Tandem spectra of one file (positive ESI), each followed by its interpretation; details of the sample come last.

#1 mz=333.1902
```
(85.0285, 66) [C4H5O2+]
(93.0697, 171) [C7H9+]
(95.0856, 157) [C7H11+]
(107.0853, 578) [C8H11+]
(127.0390, 54) [C6H7O3+]
(135.1160, 999) [C10H15+]
(136.1178, 98)
(145.0490, 46) [C6H9O4+]
(149.0594, 68) [C9H9O2+]
(153.1268, 588) [C10H17O+]
(154.1306, 70)
(171.1376, 87) [C10H19O2+]
```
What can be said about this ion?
C16H29O7+; most likely C16H28O7 as [M+H]+. No structure assigned. Class: Prenol lipids. Retention time: 241 s.

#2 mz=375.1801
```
(119.0855, 388) [C9H11+]
(143.0843, 253) [C11H11+]
(145.0629, 352)
(145.1001, 250) [C11H13+]
(163.0759, 279) [C10H11O2+]
(169.0994, 281)
(183.1152, 389)
(191.0702, 999) [C11H11O3+]
(209.1332, 274)
(211.1091, 330)
(229.1201, 239)
(239.1058, 265) [C16H15O2+]
(251.1437, 282) [C18H19O+]
(255.1404, 278)
(269.1534, 351) [C18H21O2+]
(285.1483, 310) [C18H21O3+]
(315.1571, 324) [C19H23O4+]
(375.1805, 480) [C21H27O6+ precursor]
```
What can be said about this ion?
The ion is C21H27O6+. Retention time: 224 s.

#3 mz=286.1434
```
(115.0538, 177) [C9H7+]
(135.0435, 310) [C8H7O2+]
(143.0486, 238) [C10H7O+]
(159.0429, 48) [C10H7O2+]
(171.0435, 211) [C11H7O2+]
(173.0591, 84) [C11H9O2+]
(201.0541, 999) [C12H9O3+]
(202.0572, 103)
(286.1433, 160) [C17H20NO3+ precursor]
```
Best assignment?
Piperine, C17H19NO3, [M+H]+, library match (level 2). SMILES O=C(C=CC=Cc1ccc2c(c1)OCO2)N1CCCCC1. Class: Alkaloids and derivatives. Retention time: 360 s.

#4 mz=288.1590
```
(135.0435, 999) [C8H7O2+ methylenedioxybenzyl or methoxybenzoyl]
(136.0477, 82)
(138.0909, 282) [C8H12NO+]
(153.1147, 42)
(288.1588, 373) [C17H22NO3+ precursor]
```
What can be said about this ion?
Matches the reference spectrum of Piperanine. Formula C17H21NO3, ion [M+H]+, structure O=C(C=CCCc1ccc2c(c1)OCO2)N1CCCCC1. Retention time: 356 s.

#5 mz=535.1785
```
(145.0283, 51) [C9H5O2+]
(147.0428, 61) [C9H7O2+]
(177.0540, 191) [C10H9O3+]
(271.0420, 82) [C9H12NaO8+]
(287.1253, 999) [C15H20NaO4+]
(288.1269, 168)
(491.1877, 96) [C23H32NaO10+]
(535.1799, 268) [C24H32NaO12+ precursor]
```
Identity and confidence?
C24H32NaO12+; most likely C24H32O12 as [M+Na]+. No structure assigned. Retention time: 249 s.

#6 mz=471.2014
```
(95.0131, 163) [C5H3O2+]
(105.0692, 89) [C8H9+]
(133.0656, 106)
(161.0594, 999) [C10H9O2+]
(162.0627, 104)
(175.0746, 76) [C11H11O2+]
(175.1123, 82) [C12H15O+]
(187.0747, 90) [C12H11O2+]
(197.0955, 67) [C14H13O+]
(201.0902, 89)
(205.0508, 156)
(213.0908, 193) [C14H13O2+]
(339.1952, 106) [C22H27O3+]
(367.1899, 96) [C23H27O4+]
(425.1957, 682) [C25H29O6+]
(426.1992, 202)
(427.2067, 105)
(471.2009, 135) [C26H31O8+ precursor]
```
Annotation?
Formula C26H30O8, ion [M+H]+. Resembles Limonin (CC1(C)OC2CC(=O)OCC23C1CC(=O)C1(C)C3CCC2(C)C(c3ccoc3)OC(=O)C3OC321) but not peak for peak; possibly an isomer. (Prenol lipids). Retention time: 331 s.

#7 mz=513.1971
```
(109.0283, 91) [C6H5O2+]
(121.0648, 85) [C8H9O+]
(135.0804, 150) [C9H11O+]
(149.0961, 128) [C10H13O+]
(159.0798, 87) [C11H11O+]
(163.0750, 238) [C10H11O2+]
(173.1317, 212) [C13H17+]
(187.1116, 505) [C13H15O+]
(188.1134, 87)
(191.0702, 110) [C11H11O3+]
(201.1274, 528) [C14H17O+]
(202.1296, 129)
(205.1218, 232) [C13H17O2+]
(219.1364, 217) [C14H19O2+]
(229.1218, 718) [C15H17O2+]
(230.1276, 127)
(247.1326, 999) [C15H19O3+]
(248.1369, 221)
```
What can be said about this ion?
The ion is C24H33O12+. Class: Prenol lipids. Retention time: 249 s.

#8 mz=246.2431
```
(88.0762, 105) [C4H10NO+]
(106.0870, 71) [C4H12NO2+]
(202.2169, 50) [C12H28NO+]
(228.2312, 210) [C14H30NO+]
(246.2427, 999) [C14H32NO2+ precursor]
```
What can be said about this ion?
The ion is C14H32NO2+. Retention time: 302 s.
Chance of each structure: 0.16 2-[decyl(2-hydroxyethyl)amino]ethanol, CCCCCCCCCCN(CCO)CCO as [M+H]+ | 0.06 Myristic acid, CCCCCCCCCCCCCC(=O)O as [M+NH4]+ | 0.78 not listed

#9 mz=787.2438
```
(145.0277, 59) [C9H5O2+]
(177.0541, 999) [C10H9O3+]
(178.0576, 105)
(243.1013, 45) [C15H15O3+]
(287.0921, 44) [C16H15O5+]
(303.0851, 89) [C16H15O6+]
(305.1010, 46) [C16H17O6+]
(323.1119, 491) [C16H19O7+]
(324.1157, 87)
```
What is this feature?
The ion is C38H43O18+. Class: Flavonoids. Retention time: 293 s.

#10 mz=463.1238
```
(303.0876, 55)
(313.0703, 380) [C17H13O6+]
(314.0755, 148)
(327.0860, 63)
(328.0571, 84)
(343.0813, 999) [C18H15O7+]
(344.0833, 216)
(353.1023, 81) [C20H17O6+]
(367.0797, 129) [C20H15O7+]
(373.0899, 157) [C19H17O8+]
(381.0984, 54)
(397.0925, 95) [C21H17O8+]
(409.0918, 105) [C22H17O8+]
(427.1022, 360) [C22H19O9+]
(428.1062, 86)
(445.1136, 249) [C22H21O10+]
(446.1161, 65)
(463.1247, 160) [C22H23O11+ precursor]
```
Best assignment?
Formula C22H22O11, ion [M+H]+. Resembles Scoparin (COc1cc(-c2cc(=O)c3c(O)cc(O)c(C4OC(CO)C(O)C(O)C4O)c3o2)ccc1O) but not peak for peak; possibly an isomer. The isomer Isoscoparin (COc1cc(-c2cc(=O)c3c(O)c(C4OC(CO)C(O)C(O)C4O)c(O)cc3o2)ccc1O) fits about as well. Retention time: 231 s.

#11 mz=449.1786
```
(287.1252, 999) [C15H20NaO4+]
(288.1287, 164)
(449.1781, 302) [C21H30NaO9+ precursor]
```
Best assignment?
C21H30NaO9+; most likely C21H30O9 as [M+Na]+. No structure assigned. Retention time: 228 s.

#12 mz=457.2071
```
(107.0847, 93) [C8H11+]
(121.1007, 131) [C9H13+]
(127.0395, 85) [C6H7O3+]
(133.1009, 999) [C10H13+]
(134.1040, 126)
(135.0797, 142) [C9H11O+]
(137.0959, 811) [C9H13O+]
(138.1002, 96)
(149.0968, 64)
(149.1324, 263) [C11H17+]
(151.1119, 338) [C10H15O+]
(159.0287, 109) [C6H7O5+]
(165.1263, 195) [C11H17O+]
(173.1330, 122) [C13H17+]
(191.1425, 463) [C13H19O+]
(193.1575, 84) [C13H21O+]
(209.1531, 618) [C13H21O2+]
(210.1575, 98)
```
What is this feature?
The ion is C22H33O10+. Class: Fatty Acyls. Retention time: 252 s.

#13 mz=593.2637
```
(308.1255, 999) [C17H19NNaO3+]
(309.1288, 184)
(326.1366, 131)
```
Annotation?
The ion is C34H38N2NaO6+. Retention time: 361 s.

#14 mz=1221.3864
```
(129.0537, 70) [C6H9O3+]
(147.0645, 70) [C6H11O4+]
(303.0859, 999) [C16H15O6+]
(304.0893, 180)
(345.0975, 114) [C18H17O7+]
(369.0967, 47) [C20H17O7+]
(413.1229, 111) [C22H21O8+]
(431.1331, 126) [C22H23O9+]
(449.1445, 203) [C22H25O10+]
(450.1479, 44)
(465.1389, 188) [C22H25O11+]
(466.1435, 40)
```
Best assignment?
The ion is C56H69O30+. Class: Flavonoids. Retention time: 245 s.
Chance of each structure for C28H34O15 [2M+H]+: 0.30 Hesperidin, COc1ccc(C2CC(=O)c3c(O)cc(OC4OC(COC5OC(C)C(O)C(O)C5O)C(O)C(O)C4O)cc3O2)cc1O | 0.15 Neohesperidin, COc1ccc(C2CC(=O)c3c(O)cc(OC4OC(CO)C(O)C(O)C4OC4OC(C)C(O)C(O)C4O)cc3O2)cc1O | 0.04 Clematin, COc1cc(C2CC(=O)c3c(O)cc(OC4OC(COC5OC(C)C(O)C(O)C5O)C(O)C(O)C4O)cc3O2)ccc1O | 0.51 not listed

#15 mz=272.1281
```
(115.0552, 228)
(135.0431, 510) [C8H7O2+]
(136.0764, 48)
(137.0840, 55)
(143.0488, 345) [C10H7O+]
(159.0446, 105) [C10H7O2+]
(171.0445, 305) [C11H7O2+]
(173.0585, 87) [C11H9O2+]
(201.0546, 999) [C12H9O3+]
(202.0576, 134)
(272.1291, 138) [C16H18NO3+ precursor]
```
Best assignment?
C16H17NO3, seen as [M+H]+. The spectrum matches Piperyline, O=C(C=CC=Cc1ccc2c(c1)OCO2)N1CCCC1 (MSI level 2). Retention time: 334 s.

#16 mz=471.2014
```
(95.0131, 128) [C5H3O2+]
(105.0699, 89) [C8H9+]
(133.0641, 113) [C9H9O+]
(161.0592, 999) [C10H9O2+]
(162.0623, 103)
(175.0750, 88) [C11H11O2+]
(187.0750, 101) [C12H11O2+]
(197.0957, 68) [C14H13O+]
(205.0495, 126) [C11H9O4+]
(213.0901, 138) [C14H13O2+]
(339.1939, 105) [C22H27O3+]
(365.1734, 75) [C23H25O4+]
(367.1897, 124) [C23H27O4+]
(407.1850, 117) [C25H27O5+]
(425.1958, 902) [C25H29O6+]
(426.1990, 280)
(427.2084, 91) [C25H31O6+]
(471.2018, 160) [C26H31O8+ precursor]
```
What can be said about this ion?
[M+H]+ of C26H30O8. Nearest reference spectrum Limonin, CC1(C)OC2CC(=O)OCC23C1CC(=O)C1(C)C3CCC2(C)C(c3ccoc3)OC(=O)C3OC321; the fit is partial, so an isomer is as likely. Class: Prenol lipids. Retention time: 223 s.

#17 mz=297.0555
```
(69.0451, 42)
(81.0449, 41) [C4H5N2+]
(109.0758, 127) [C6H9N2+]
(141.0699, 66) [C11H9+]
(158.9759, 999) [C7H5Cl2+]
(159.9788, 74)
(160.9729, 525)
(164.0390, 43)
(172.9920, 188) [C8H7Cl2+]
(174.9882, 118)
(176.0389, 207) [C11H9Cl+•]
(200.9876, 124)
(202.9842, 70)
(255.0072, 240) [C11H9Cl2N2O+]
(257.0058, 113)
(297.0551, 303) [C14H15Cl2N2O+ precursor]
```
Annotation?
imazalil, C14H14Cl2N2O, [M+H]+, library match (level 2). SMILES c1cc(C(Cn2ccnc2)OCC=C)c(Cl)cc1Cl. Retention time: 297 s.

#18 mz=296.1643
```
(103.0539, 187) [C8H7+]
(105.0692, 188) [C8H9+]
(120.0583, 57)
(131.0486, 724) [C9H7O+]
(132.0527, 62)
(135.0799, 999) [C9H11O+]
(136.0824, 107)
(166.1227, 43) [C10H16NO+]
```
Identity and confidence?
The ion is C19H22NO2+. Retention time: 364 s.

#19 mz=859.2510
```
(127.0379, 93) [C6H7O3+]
(145.0487, 82) [C6H9O4+]
(159.0278, 40) [C6H7O5+]
(177.0530, 44)
(195.0280, 72) [C9H7O5+]
(231.0500, 61) [C9H11O7+]
(263.0557, 49) [C13H11O6+]
(303.0863, 999) [C16H15O6+]
(304.0893, 157)
(327.0851, 55) [C18H15O6+]
(345.0957, 150) [C18H17O7+]
(369.0979, 99) [C20H17O7+]
(411.1068, 43) [C22H19O8+]
(413.1237, 64) [C22H21O8+]
(431.1331, 94) [C22H23O9+]
```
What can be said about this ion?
The ion is C37H47O23+. Class: Flavonoids. Retention time: 230 s.

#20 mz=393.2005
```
(107.0857, 123) [C8H11+]
(109.0286, 113) [C6H5O2+]
(120.0827, 162)
(130.0493, 157) [C5H8NO3+]
(135.0792, 268) [C9H11O+]
(147.0789, 145)
(159.0819, 135)
(163.0760, 209) [C10H11O2+]
(173.0940, 184)
(173.1332, 309)
(186.1033, 304) [C13H14O+•]
(187.1099, 361)
(188.1175, 112)
(201.1259, 735) [C14H17O+]
(211.1116, 174) [C15H15O+]
(229.1214, 999) [C15H17O2+]
(230.1258, 160)
(375.1910, 389) [C20H27N2O5+]
```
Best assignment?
C20H29N2O6+; most likely C20H28N2O6 as [M+H]+. No structure assigned. Retention time: 226 s.
Chance of each structure for C20H28N2O6 [M+H]+: 0.44 CC(C=CC1(O)C(C)=CC(=O)CC1(C)C)=CC(=O)NC(CCC(N)=O)C(=O)O | 0.56 not listed

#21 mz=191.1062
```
(91.0529, 105)
(103.0541, 100) [C8H7+]
(105.0446, 119)
(105.0691, 635) [C8H9+]
(115.0537, 310) [C9H7+]
(116.0601, 123)
(117.0690, 334) [C9H9+]
(119.0857, 174) [C9H11+]
(128.0615, 165) [C10H8+•]
(129.0690, 528) [C10H9+]
(130.0774, 999) [C10H10+•]
(131.0834, 253)
(145.1001, 485) [C11H13+]
(146.1061, 97)
(155.0596, 90)
(155.0877, 81)
(158.0724, 204) [C11H10O+•]
(173.0960, 139) [C12H13O+]
```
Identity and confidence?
C12H15O2+; most likely C12H14O2 as [M+H]+. No structure assigned. Retention time: 232 s.
Chance of each structure for C12H14O2 [M+H]+: 0.07 3,3,4,7-tetramethyl-2-benzofuran-1-one, Cc1ccc(C)c2c1C(=O)OC2(C)C | 0.07 3,3,5,7-tetramethyl-2-benzofuran-1-one, Cc1cc(C)c2c(c1)C(C)(C)OC2=O | 0.06 Cc1ccc(C)c2c1CC(C)OC2=O (in silico) | 0.80 not listed

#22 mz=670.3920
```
(141.1012, 105) [C7H13N2O+]
(169.0956, 255) [C6H11N5O+•]
(240.1360, 294)
(276.1353, 195)
(297.1556, 500) [C13H21N4O4+]
(318.1799, 120) [C17H24N3O3+]
(389.2188, 128)
(416.2297, 614)
(417.2336, 145)
(444.2224, 736) [C22H30N5O5+]
(445.2279, 205)
(529.3129, 579)
(530.3156, 192)
(557.3082, 999)
(558.3101, 310)
(622.0283, 270)
(642.4007, 162)
(670.3918, 380) [C34H52N7O7+ precursor]
```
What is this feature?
C34H52N7O7+; most likely C34H51N7O7 as [M+H]+. No structure assigned. Class: Carboxylic acids and derivatives. Retention time: 336 s.

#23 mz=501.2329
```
(127.0385, 110) [C6H7O3+]
(159.0290, 69) [C6H7O5+]
(177.1270, 767) [C12H17O+]
(178.1292, 76)
(217.1591, 91) [C15H21O+]
(235.1689, 999) [C15H23O2+]
(236.1715, 166)
(253.1792, 89) [C15H25O3+]
(499.2169, 44)
```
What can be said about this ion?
C24H37O11+; most likely C24H36O11 as [M+H]+. No structure assigned. Retention time: 240 s.

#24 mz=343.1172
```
(281.0806, 103) [C17H13O4+]
(282.0880, 417) [C17H14O4+•]
(283.0919, 71)
(285.0752, 152) [C16H13O5+]
(297.0749, 68) [C17H13O5+]
(299.0910, 275) [C17H15O5+]
(300.0949, 48)
(309.0757, 125) [C18H13O5+]
(310.0824, 150) [C18H14O5+•]
(311.0901, 94) [C18H15O5+]
(313.0706, 999) [C17H13O6+]
(314.0736, 160)
(327.0863, 223) [C18H15O6+]
(328.0936, 205) [C18H16O6+•]
(343.1175, 690) [C19H19O6+ precursor]
```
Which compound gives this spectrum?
Putatively Scutellarein tetramethyl ether (C19H18O6, [M+H]+): c1c(OC)c(OC)c(OC)c2c(=O)cc(-c3ccc(OC)cc3)oc12. Retention time: 346 s.

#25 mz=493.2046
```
(107.0832, 68)
(287.1605, 48) [C16H24NaO3+]
(331.1512, 999) [C17H24NaO5+]
(332.1548, 216)
(333.1589, 42)
(493.2073, 232) [C23H34NaO10+ precursor]
```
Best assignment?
The ion is C23H34NaO10+. Retention time: 284 s.

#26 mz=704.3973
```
(221.1289, 302) [C12H17N2O2+]
(249.1219, 319) [C13H17N2O3+]
(256.1289, 322)
(306.1447, 999)
(318.1820, 573)
(391.2332, 280)
(407.1924, 387) [C19H27N4O6+]
(419.2307, 508) [C26H31N2O3+]
(478.2289, 322) [C22H32N5O7+]
(502.2661, 383) [C25H36N5O6+]
(520.2783, 293) [C25H38N5O7+]
(555.2945, 349)
(563.3201, 343)
(573.3029, 631)
(591.3129, 586)
(668.3767, 314) [C34H50N7O7+]
(686.3882, 478) [C34H52N7O8+]
(704.3984, 385) [C34H54N7O9+ precursor]
```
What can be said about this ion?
C34H54N7O9+; most likely C34H53N7O9 as [M+H]+. No structure assigned. Class: Carboxylic acids and derivatives. Retention time: 310 s.

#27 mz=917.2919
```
(127.0387, 104) [C6H7O3+]
(145.0491, 138) [C6H9O4+]
(163.0596, 55) [C6H11O5+]
(195.0285, 101) [C9H7O5+]
(303.0861, 999) [C16H15O6+]
(304.0898, 180)
(327.0861, 69) [C18H15O6+]
(345.0967, 266) [C18H17O7+]
(346.1000, 60)
(369.0967, 124) [C20H17O7+]
(411.1075, 72) [C22H19O8+]
(413.1232, 106) [C22H21O8+]
(431.1338, 154) [C22H23O9+]
(447.1281, 52) [C22H23O10+]
(449.1444, 79) [C22H25O10+]
(465.1393, 54) [C22H25O11+]
```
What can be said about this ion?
The ion is C40H53O24+. Retention time: 232 s.

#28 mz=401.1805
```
(85.0292, 261)
(93.0698, 222) [C7H9+]
(105.0178, 182) [C3H5O4+]
(105.0696, 209) [C8H9+]
(107.0850, 670) [C8H11+]
(127.0381, 445) [C6H7O3+]
(135.1160, 999) [C10H15+]
(145.0499, 181) [C6H9O4+]
(145.1005, 169) [C11H13+]
(147.1169, 262) [C11H15+]
(153.1268, 619) [C10H17O+]
(163.1109, 336) [C11H15O+]
(165.1271, 223) [C11H17O+]
(193.1230, 185)
(243.1385, 314) [C16H19O2+]
(261.1477, 632) [C16H21O3+]
(279.1581, 170) [C16H23O4+]
(347.1479, 301) [C19H23O6+]
```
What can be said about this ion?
The ion is C19H29O9+. Retention time: 262 s.

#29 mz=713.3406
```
(159.0914, 165) [C10H11N2+]
(195.1126, 52) [C10H15N2O2+]
(212.1389, 115) [C10H18N3O2+]
(256.1447, 98) [C15H18N3O+]
(284.1387, 130) [C16H18N3O2+]
(353.1960, 91)
(381.1928, 205)
(398.2206, 84) [C26H28N3O+]
(500.2665, 74)
(528.2612, 91)
(588.2928, 100)
(616.2897, 82)
(642.3020, 157) [C34H40N7O6+]
(643.3045, 62)
(685.3464, 800) [C36H45N8O6+]
(686.3481, 355)
(687.3563, 69)
(713.3401, 999) [C37H45N8O7+ precursor]
```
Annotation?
C37H45N8O7+; most likely C37H44N8O7 as [M+H]+. No structure assigned. Class: Carboxylic acids and derivatives. Retention time: 289 s.
Chance of each structure for C37H44N8O7 [M+H]+: 0.21 CC1NC(=O)CNC(=O)CNC(=O)C(Cc2ccccc2)NC(=O)C(Cc2c[nH]c3ccccc23)NC(=O)C2CCCN2C(=O)C2CCCN2C1=O (in silico) | 0.79 not listed

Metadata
Source given for the study: food metagenome
MS platform: maXis
Study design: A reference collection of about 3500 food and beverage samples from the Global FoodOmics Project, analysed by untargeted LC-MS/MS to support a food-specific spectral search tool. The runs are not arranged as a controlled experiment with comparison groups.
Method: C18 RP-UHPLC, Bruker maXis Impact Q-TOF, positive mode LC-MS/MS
Material: food and beverage
Extract: ethanol
Title: Global Foodomics dataset 3500
Tags: food
